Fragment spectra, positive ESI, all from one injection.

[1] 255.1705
ABUNDANT (> 20 %): 61.0401; 67.0546 [C5H7+ loss of C8H16N2O3]; 117.0699 [C9H9+ loss of C4H14N2O3]; 159.1170 [C12H15+ loss of CH8N2O3]; 177.1274 [C12H17O+ loss of CH6N2O2]; 212.1643 [C12H22NO2+ loss of HNCO]; 255.1704 [precursor]
LESS ABUNDANT (5–20 %): 79.0544 [C6H7+ loss of C7H16N2O3]; 81.0700 [C6H9+ loss of C7H14N2O3]; 85.0397 [C3H5N2O+ loss of C10H18O2]; 91.0542 [C7H7+ loss of C6H16N2O3]; 93.0699 [C7H9+ loss of C6H14N2O3]; 95.0856 [C7H11+ loss of C6H12N2O3]; 105.0701 [C8H9+ loss of C5H14N2O3]; 107.0490 [C7H7O+ loss of C6H16N2O2]; 107.0856 [C8H11+ loss of C5H12N2O3]; 109.1013 [C8H13+ loss of C5H10N2O3]; 119.0856 [C9H11+ loss of C4H12N2O3]; 121.1012 [C9H13+ loss of C4H10N2O3]; 131.0856 [C10H11+ loss of C3H12N2O3]; 133.1012 [C10H13+ loss of C3H10N2O3]; 135.1171 [C10H15+ loss of C3H8N2O3]; 149.1324 [C11H17+ loss of C2H6N2O3]; 156.1020 [C8H14NO2+ loss of C5H9NO]; 176.1435 [C12H18N+ loss of CH5NO3]; 194.1537 [C12H20NO+ loss of CH3NO2]; 237.1601 [C13H21N2O2+ loss of H2O]; 238.1440 [C13H20NO3+ loss of NH3]
Call: Tentative composition C13H23N2O3+. (p = 0.70). RT = 3.8 min

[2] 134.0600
ABUNDANT (> 20 %): 65.0390 [C5H5+ loss of C3H3NO]; 134.0600 [precursor]
LESS ABUNDANT (5–20 %): 79.0544 [C6H7+ loss of C2HNO]; 92.0495 [C6H6N+ loss of C2H2O]; 93.0336 [C6H5O+ loss of C2H3N]; 106.0652 [C7H8N+ loss of CO]
LOW ABUNDANCE (≤ 5 %): 95.0491; 107.0493; 110.0601; 111.0439
Call: Composition C8H8NO+; not identified further. May be an in-source fragment. (p = 1.00). RT = 3.8 min

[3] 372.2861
ABUNDANT (> 20 %): 72.0811 [C4H10N+]; 86.0965 [C5H12N+]; 160.1333 [C8H18NO2+]; 185.1649 [C10H21N2O+ loss of C9H17NO3]
LESS ABUNDANT (5–20 %): 213.1597 [C11H21N2O2+ loss of C8H17NO2]; 259.2016 [C13H27N2O3+ loss of C6H11NO]
LOW ABUNDANCE (≤ 5 %): 69.0702
Call: Ion C19H38N3O4+, likely [M+H]+ of C19H37N3O4; structure open. Likely class: Polypeptides. (p = 0.97). RT = 3.9 min

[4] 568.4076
ABUNDANT (> 20 %): 70.0655 [C4H8N+]; 86.0965 [C5H12N+]; 183.1491 [C10H19N2O+]; 199.1804 [C11H23N2O+]; 211.1442 [C11H19N2O2+]; 227.1755 [C12H23N2O2+]; 229.1548 [C11H21N2O3+]
LESS ABUNDANT (5–20 %): 324.2293 [C19H32O4+•]; 342.2394 [C17H32N3O4+]
LOW ABUNDANCE (≤ 5 %): 184.0738; 340.2563; 437.3106 [C23H41N4O4+ loss of C6H13NO2]
Call: Ion C29H54N5O6+, likely [M+H]+ of C29H53N5O6; structure open. (p = 0.95). RT = 3.9 min

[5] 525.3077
ABUNDANT (> 20 %): 72.0811 [C4H10N+]; 86.0966 [C5H12N+]; 120.0808 [C8H10N+]
LESS ABUNDANT (5–20 %): 185.1646 [C10H21N2O+]; 213.1604 [C11H21N2O2+]; 219.1489 [C13H19N2O+]; 231.1712 [C11H23N2O3+]; 233.1654 [C14H21N2O+]; 261.1601 [C15H21N2O2+]; 267.1494 [C17H19N2O+]; 279.1707 [C15H23N2O3+]; 295.1445 [C18H19N2O2+]; 313.1560
LOW ABUNDANCE (≤ 5 %): 70.0651 [C4H8N+]; 84.0811; 121.0844; 132.1018; 166.0863; 184.0735; 247.1442; 265.1548; 294.7472
Call: Ion C29H41N4O5+, likely [M+H]+ of C29H40N4O5; structure open. (p = 0.96). RT = 3.9 min

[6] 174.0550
ABUNDANT (> 20 %): 146.0600 [C9H8NO+ loss of CO]; 174.0549 [precursor]
LESS ABUNDANT (5–20 %): 91.0542 [C7H7+ loss of C3HNO2]; 117.0573; 118.0651 [C8H8N+ loss of C2O2]
Call: Composition C10H8NO2+; not identified further. (p = 1.00). RT = 4.0 min

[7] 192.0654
ABUNDANT (> 20 %): 146.0601 [C9H8NO+ loss of CH2O2]; 174.0550 [C10H8NO2+ loss of H2O]; 192.0654 [precursor]
LESS ABUNDANT (5–20 %): 133.0646 [C9H9O+ loss of CHNO2]
LOW ABUNDANCE (≤ 5 %): 92.0044; 105.0698 [C8H9+ loss of C2HNO3]; 118.0652; 119.0857; 130.0653 [C9H8N+ loss of CH2O3]; 132.0890; 164.0709 [C9H10NO2+ loss of CO]; 180.7959
Call: Composition C10H10NO3+; not identified further. (p = 1.00). RT = 4.0 min

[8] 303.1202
ABUNDANT (> 20 %): 121.0284 [C7H5O2+ loss of C6H10N6O]; 167.0703 [C9H11O3+ loss of C4H4N6]; 177.0658 [C9H9N2O2+ loss of C4H6N4O]; 286.0935 [C13H12N5O3+ loss of NH3]; 303.1203 [precursor]
LESS ABUNDANT (5–20 %): 110.0349 [C4H4N3O+ loss of C9H11N3O2]; 130.0286; 184.0506 [C10H6N3O+ loss of C3H9N3O2]; 212.0452 [C11H6N3O2+ loss of C2H9N3O]; 214.0723 [C10H8N5O+ loss of C3H7NO2]; 230.0551 [C11H8N3O3+ loss of C2H7N3]; 258.0619 [C11H8N5O3+ loss of C2H7N]
LOW ABUNDANCE (≤ 5 %): 55.0296; 65.0389; 81.0337; 93.0333; 103.0179; 104.0495 [C7H6N+ loss of C6H9N5O3]; 107.0128; 111.0441; 128.0455; 139.0386; 139.0753; 148.0392; 148.0761; 149.0592; 240.0515
Call: Composition C13H15N6O3+; not identified further. (p = 0.91). RT = 4.1 min

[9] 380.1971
ABUNDANT (> 20 %): 120.0807 [C8H10N+]; 144.0808 [C10H10N+]; 159.0917 [C10H11N2+]; 170.0598 [C11H8NO+]; 363.1704 [C22H23N2O3+ loss of NH3]
LESS ABUNDANT (5–20 %): 70.0655; 86.0965; 130.0652 [C9H8N+]; 132.0809 [C9H10N+]; 146.0603 [C9H8NO+]; 184.0724; 192.1022; 194.1167 [C11H16NO2+ loss of C11H10N2O]
LOW ABUNDANCE (≤ 5 %): 69.0525; 75.9298; 84.0811; 110.0715; 129.1024; 137.8768; 304.1874; 363.1277
Call: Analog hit: Trp-Phe | NC(Cc1c[nH]c2ccccc12)C(=O)NC(Cc1ccccc1)C(=O)O | [M+H]+ | delta +28.0313 | +C2H4. So [M+H]+ of C22H25N3O3. The formula is firmer than the structure. RT = 4.1 min

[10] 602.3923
ABUNDANT (> 20 %): 70.0654 [C4H8N+]; 86.0965 [C5H12N+]; 120.0807 [C8H10N+]; 199.1804 [C11H23N2O+]; 217.1341 [C13H17N2O+]; 229.1547 [C11H21N2O3+]; 245.1293 [C14H17N2O2+]; 263.1389 [C14H19N2O3+]; 376.2221 [C20H30N3O4+]
LESS ABUNDANT (5–20 %): 183.1484 [C10H19N2O+]; 184.0727 [C9H12O4+•]; 211.1441 [C11H19N2O2+]; 227.1756 [C12H23N2O2+]; 233.1648 [C14H21N2O+]; 261.1583; 279.1693 [C15H23N2O3+]
LOW ABUNDANCE (≤ 5 %): 410.2402 [C19H32N5O5+ loss of C13H20O]
Call: Ion C32H52N5O6+, likely [M+H]+ of C32H51N5O6; structure open. Likely class: Polypeptides. (p = 0.94). RT = 4.1 min

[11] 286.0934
ABUNDANT (> 20 %): 121.0284 [C7H5O2+ loss of C6H7N5O]; 167.0704; 177.0659 [C9H9N2O2+ loss of C4H3N3O]
LESS ABUNDANT (5–20 %): 65.0389 [C5H5+]; 70.0657; 86.0966; 103.0179; 110.0351 [C4H4N3O+ loss of C9H8N2O2]; 111.0442 [C6H7O2+ loss of C7H5N5O]; 130.0291; 214.0718 [C10H8N5O+ loss of C3H4O2]
LOW ABUNDANCE (≤ 5 %): 52.0828; 126.9261; 128.0456 [C4H6N3O2+ loss of C9H6N2O]; 175.0548; 184.0513 [C10H6N3O+ loss of C3H6N2O2]
Call: Tentative composition C13H12N5O3+. (p = 0.54). RT = 4.1 min

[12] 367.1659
ABUNDANT (> 20 %): 367.1654 [precursor]
LESS ABUNDANT (5–20 %): 129.0702 [C10H9+]; 146.0966 [C10H12N+]; 156.0808 [C11H10N+]; 293.1278 [C18H17N2O2+ loss of C3H6O2]; 321.1597 [C20H21N2O2+ loss of CH2O2]; 339.1345 [C19H19N2O4+ loss of C2H4]
LOW ABUNDANCE (≤ 5 %): 79.0545 [C6H7+]; 86.0965 [C5H12N+]; 91.0542 [C7H7+]; 94.0652 [C6H8N+]; 112.0393 [C5H6NO2+]; 118.0650 [C8H8N+]; 120.0807 [C8H10N+]; 130.0648 [C9H8N+]; 137.0462 [C7H7NO2+•]; 165.0782 [C9H11NO2+•]; 174.0544 [C10H8NO2+ loss of C11H15NO2]; 176.0701 [C10H10NO2+ loss of C11H13NO2]; 178.0864 [C10H12NO2+ loss of C11H11NO2]; 184.0731; 192.1019 [C11H14NO2+ loss of C10H9NO2]; 202.0869 [C12H12NO2+ loss of C9H11NO2]; 230.1038; 250.0875; 276.1006; 278.1174 [C18H16NO2+ loss of C3H7NO2]; 304.1326 [C20H18NO2+ loss of CH5NO2]
Call: Ion C21H23N2O4+, likely [M+H]+ of C21H22N2O4; structure open. (p = 0.94). RT = 4.1 min

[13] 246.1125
ABUNDANT (> 20 %): 218.0812 [C12H12NO3+ loss of C2H4]; 246.1124 [precursor]
LESS ABUNDANT (5–20 %): 200.0704 [C12H10NO2+ loss of C2H6O]
LOW ABUNDANCE (≤ 5 %): 190.0496; 228.1022 [C14H14NO2+ loss of H2O]
Call: Composition C14H16NO3+; not identified further. (p = 0.93). RT = 4.2 min

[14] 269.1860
ABUNDANT (> 20 %): 61.0401; 67.0546 [C5H7+]; 93.0699 [C7H9+ loss of C7H16N2O3]; 95.0856 [C7H11+ loss of C7H14N2O3]; 109.1011 [C8H13+ loss of C6H12N2O3]; 111.0552 [C5H7N2O+ loss of C9H18O2]; 117.0697 [C9H9+ loss of C5H16N2O3]; 153.0660 [C7H9N2O2+ loss of C7H16O]; 219.1494 [C13H19N2O+ loss of CH6O2]; 237.1597 [C13H21N2O2+ loss of CH4O]; 269.1855 [precursor]
LESS ABUNDANT (5–20 %): 71.0493 [C4H7O+ loss of C10H18N2O2]; 79.0543 [C6H7+ loss of C8H18N2O3]; 81.0334 [C5H5O+ loss of C9H20N2O2]; 81.0701 [C6H9+ loss of C8H16N2O3]; 91.0542 [C7H7+ loss of C7H18N2O3]; 97.0397 [C4H5N2O+ loss of C10H20O2]; 99.0553 [C4H7N2O+ loss of C10H18O2]; 105.0697 [C8H9+ loss of C6H16N2O3]; 107.0856 [C8H11+ loss of C6H14N2O3]; 131.0854 [C10H11+ loss of C4H14N2O3]; 133.1016 [C10H13+ loss of C4H12N2O3]; 150.1274 [C10H16N+ loss of C4H9NO3]; 159.1170 [C12H15+ loss of C2H10N2O3]; 176.1433 [C12H18N+ loss of C2H7NO3]; 181.0967 [C9H13N2O2+ loss of C5H12O]; 194.1537 [C12H20NO+ loss of C2H5NO2]; 195.1123 [C10H15N2O2+ loss of C4H10O]
Call: Ion C14H25N2O3+, likely [M+H]+ of C14H24N2O3; structure open. (p = 0.76). RT = 4.2 min

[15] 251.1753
ABUNDANT (> 20 %): 61.0400; 91.0542 [C7H7+ loss of C7H16N2O2]; 93.0699 [C7H9+ loss of C7H14N2O2]; 95.0854 [C7H11+ loss of C7H12N2O2]; 117.0697 [C9H9+ loss of C5H14N2O2]; 131.0854 [C10H11+ loss of C4H12N2O2]; 145.1013 [C11H13+ loss of C3H10N2O2]; 173.1324 [C13H17+ loss of CH6N2O2]; 190.1589 [C13H20N+ loss of CH3NO2]; 208.1695 [C13H22NO+ loss of HNCO]; 233.1645 [C14H21N2O+ loss of H2O]; 251.1758 [precursor]
LESS ABUNDANT (5–20 %): 56.0500 [C3H6N+ loss of C11H17NO2]; 67.0545 [C5H7+ loss of C9H16N2O2]; 69.0702 [C5H9+ loss of C9H14N2O2]; 79.0543 [C6H7+ loss of C8H16N2O2]; 81.0698 [C6H9+ loss of C8H14N2O2]; 84.0807 [C5H10N+ loss of C9H13NO2]; 105.0699 [C8H9+ loss of C6H14N2O2]; 107.0855 [C8H11+ loss of C6H12N2O2]; 108.0809 [C7H10N+ loss of C7H13NO2]; 119.0854 [C9H11+ loss of C5H12N2O2]; 120.0808 [C8H10N+ loss of C6H13NO2]; 121.0648 [C8H9O+ loss of C6H14N2O]; 121.1013 [C9H13+ loss of C5H10N2O2]; 136.1117 [C9H14N+ loss of C5H9NO2]; 147.1165 [C11H15+ loss of C3H8N2O2]
LOW ABUNDANCE (≤ 5 %): 109.0647 [C7H9O+ loss of C7H14N2O]
Call: Tentative composition C14H23N2O2+. (p = 0.84). RT = 4.3 min

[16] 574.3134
ABUNDANT (> 20 %): 184.0733 [C5H15NO4P+]
LESS ABUNDANT (5–20 %): 86.0965 [C5H12N+]; 104.1070 [C5H14NO+]
LOW ABUNDANCE (≤ 5 %): 60.0812; 124.9997 [C2H6O4P+]
Call: Composition C28H49NO9P+; not identified further. (p = 1.00). RT = 4.4 min

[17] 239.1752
ABUNDANT (> 20 %): 67.0545 [C5H7+ loss of C8H16N2O2]; 99.0551 [C4H7N2O+ loss of C9H16O]; 112.0756 [C6H10NO+ loss of C7H13NO]; 152.1433 [C10H18N+ loss of C3H5NO2]; 155.0815 [C7H11N2O2+ loss of C6H12]; 178.1226 [C11H16NO+ loss of C2H7NO]; 196.1696 [C12H22NO+ loss of HNCO]; 221.1650 [C13H21N2O+ loss of H2O]; 239.1757 [precursor]
LESS ABUNDANT (5–20 %): 61.0401; 68.0498 [C4H6N+ loss of C9H17NO2]; 69.0701 [C5H9+ loss of C8H14N2O2]; 70.0654 [C4H8N+ loss of C9H15NO2]; 79.0545 [C6H7+ loss of C7H16N2O2]; 81.0700 [C6H9+ loss of C7H14N2O2]; 91.0542 [C7H7+ loss of C6H16N2O2]; 93.0698 [C7H9+ loss of C6H14N2O2]; 95.0855 [C7H11+ loss of C6H12N2O2]; 107.0855 [C8H11+ loss of C5H12N2O2]; 109.1011 [C8H13+ loss of C5H10N2O2]; 119.0853 [C9H11+ loss of C4H12N2O2]; 133.1015 [C10H13+ loss of C3H10N2O2]; 135.1170 [C10H15+ loss of C3H8N2O2]; 137.0706 [C7H9N2O+ loss of C6H14O]; 150.1278 [C10H16N+ loss of C3H7NO2]; 161.1324 [C12H17+ loss of CH6N2O2]; 169.0977 [C8H13N2O2+ loss of C5H10]; 178.1582 [C12H20N+ loss of CH3NO2]
Call: Composition C13H23N2O2+; not identified further. (p = 0.99). RT = 4.4 min

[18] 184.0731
ABUNDANT (> 20 %): 86.0965 [C5H12N+ loss of H3PO4]; 124.9998 [C2H6O4P+ loss of C3H9N]; 184.0733 [precursor]
LESS ABUNDANT (5–20 %): 60.0812 [C3H10N+ protonated trimethylamine]
LOW ABUNDANCE (≤ 5 %): 98.1002; 98.9837; 103.0978; 142.0733; 156.0892; 164.0059
Call: C5H15NO4P, seen as [M]+; assigned to Phosphocholine, C[N+](C)(C)CCOP(=O)([O-])O. (p = 0.96). RT = 4.5 min.
Candidates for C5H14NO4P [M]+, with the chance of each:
- 0.96 Phosphocholine, C[N+](C)(C)CCOP(=O)([O-])O
- 0.04 something else

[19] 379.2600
ABUNDANT (> 20 %): 86.0965 [C5H12N+]; 318.2421 [C20H32NO2+ loss of CH3NO2]; 319.2265 [C20H31O3+ loss of CH4N2O]; 336.2522 [C20H34NO3+ loss of HNCO]; 361.2482 [C21H33N2O3+ loss of H2O]; 362.2328 [C21H32NO4+ loss of NH3]
LESS ABUNDANT (5–20 %): 67.0546 [C5H7+]; 69.0702 [C5H9+]; 70.0652 [C4H8N+]; 79.0543 [C6H7+]; 81.0698 [C6H9+]; 84.0806 [C5H10N+]; 91.0542 [C7H7+]; 93.0698 [C7H9+]; 95.0856 [C7H11+]; 105.0700 [C8H9+]; 107.0854 [C8H11+]; 129.1023 [C6H13N2O+]; 135.0802 [C9H11O+]; 137.0458; 149.0951 [C10H13O+]; 154.1225 [C9H16NO+]; 172.1326 [C9H18NO2+]; 177.1273 [C12H17O+]; 184.0736 [C9H12O4+•]; 301.2154 [C20H29O2+ loss of CH6N2O2]; 343.2374 [C21H31N2O2+ loss of 2 H2O]; 344.2202
Call: Tentative composition C21H35N2O4+. (p = 0.70). RT = 4.5 min

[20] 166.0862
ABUNDANT (> 20 %): 94.0651 [C6H8N+ loss of C3H4O2]; 120.0808; 138.0549 [C7H8NO2+ loss of C2H4]; 166.0863 [precursor]
LESS ABUNDANT (5–20 %): 120.0442 [C7H6NO+ loss of C2H6O]
LOW ABUNDANCE (≤ 5 %): 84.9596; 86.0964; 95.0489 [C6H7O+ loss of C3H5NO]; 124.0867
Call: benzocaine, C9H11NO2, [M+H]+, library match (level 2). SMILES CCOC(=O)c1ccc(N)cc1 Could also be Ethyl 3-aminobenzoate (CCOC(=O)c1cccc(N)c1). (Benzenoids > Benzene and substituted derivatives). RT = 4.6 min

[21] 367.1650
ABUNDANT (> 20 %): 311.1024 [C17H15N2O4+ loss of C4H8]; 339.1338 [C19H19N2O4+ loss of C2H4]; 367.1650 [precursor]
LESS ABUNDANT (5–20 %): 130.0650 [C9H8N+]; 164.0704 [C9H10NO2+]; 174.0548 [C10H8NO2+ loss of C11H15NO2]; 202.0860 [C12H12NO2+ loss of C9H11NO2]; 293.0924 [C17H13N2O3+ loss of C4H10O]
LOW ABUNDANCE (≤ 5 %): 94.0651; 148.0392 [C8H6NO2+]; 156.0441; 176.0705 [C10H10NO2+ loss of C11H13NO2]; 192.1016 [C11H14NO2+ loss of C10H9NO2]; 265.0971 [C16H13N2O2+ loss of C5H10O2]; 275.0816; 321.1231 [C19H17N2O3+ loss of C2H6O]
Call: Ion C21H23N2O4+, likely [M+H]+ of C21H22N2O4; structure open. Likely class: Benzene and substituted derivatives. (p = 1.00). RT = 4.6 min.
Candidates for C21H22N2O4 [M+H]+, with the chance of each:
- 0.12 CCOC(=O)c1cccc(N=CC=CNc2cccc(C(=O)OCC)c2)c1 (in silico)
- 0.09 CCOC(=O)c1ccnc(C2=CCCC2c2cc(C(=O)OCC)ccn2)c1
- 0.05 CCOC(=O)c1ccc(N=CC=CNc2ccc(C(=O)OCC)cc2)cc1 (in silico)
- 0.74 something else

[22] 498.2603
ABUNDANT (> 20 %): 67.0545 [C5H7+]; 79.0544 [C6H7+]; 81.0700 [C6H9+]; 91.0542 [C7H7+]; 93.0699 [C7H9+]; 95.0855 [C7H11+]; 105.0698 [C8H9+]; 107.0855 [C8H11+]; 117.0698 [C9H9+]; 119.0855 [C9H11+]; 121.1011 [C9H13+]; 129.0544 [C6H9O3+]; 129.0697 [C10H9+]; 131.0854 [C10H11+]; 133.1011 [C10H13+]; 143.0854 [C11H11+]; 145.1011 [C11H13+]; 157.1010 [C12H13+]; 171.1165 [C13H15+]; 199.1480 [C15H19+]; 265.1950 [C20H25+]; 357.2422 [C23H33O3+ loss of C2H8NO4P]
LESS ABUNDANT (5–20 %): 55.0547 [C4H7+]; 57.0340 [C3H5O+]; 147.1167 [C11H15+]; 159.1167 [C12H15+]; 183.1167 [C14H15+]; 185.1322 [C14H17+]
Call: Lipid: LPE 20:6 (C25H40NO7P, [M+H]+). RT = 4.7 min

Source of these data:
Source given for the study: environmental samples
Acquired on: Q Exactive
Study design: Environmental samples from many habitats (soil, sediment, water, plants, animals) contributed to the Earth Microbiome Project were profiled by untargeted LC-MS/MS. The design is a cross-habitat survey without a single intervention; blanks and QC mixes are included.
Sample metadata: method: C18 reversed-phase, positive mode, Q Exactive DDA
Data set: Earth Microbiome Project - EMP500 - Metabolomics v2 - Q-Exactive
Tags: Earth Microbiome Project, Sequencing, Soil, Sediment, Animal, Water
